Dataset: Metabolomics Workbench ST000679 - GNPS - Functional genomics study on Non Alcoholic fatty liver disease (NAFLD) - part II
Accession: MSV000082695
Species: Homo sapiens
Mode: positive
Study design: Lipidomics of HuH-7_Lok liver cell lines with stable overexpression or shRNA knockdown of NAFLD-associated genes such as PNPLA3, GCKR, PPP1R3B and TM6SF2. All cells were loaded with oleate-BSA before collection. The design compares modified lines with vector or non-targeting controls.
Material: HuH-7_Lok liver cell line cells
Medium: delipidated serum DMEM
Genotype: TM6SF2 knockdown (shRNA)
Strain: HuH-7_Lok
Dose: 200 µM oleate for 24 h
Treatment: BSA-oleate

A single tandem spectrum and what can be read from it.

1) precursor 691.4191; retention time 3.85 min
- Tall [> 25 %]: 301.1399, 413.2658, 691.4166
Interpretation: Composition C40H60NaO8+; not identified further.
Annotated peaks: 691.4166 = C40H60NaO8+ (precursor); 413.2658 = C24H38NaO4+; 301.1399 = C16H22NaO4+
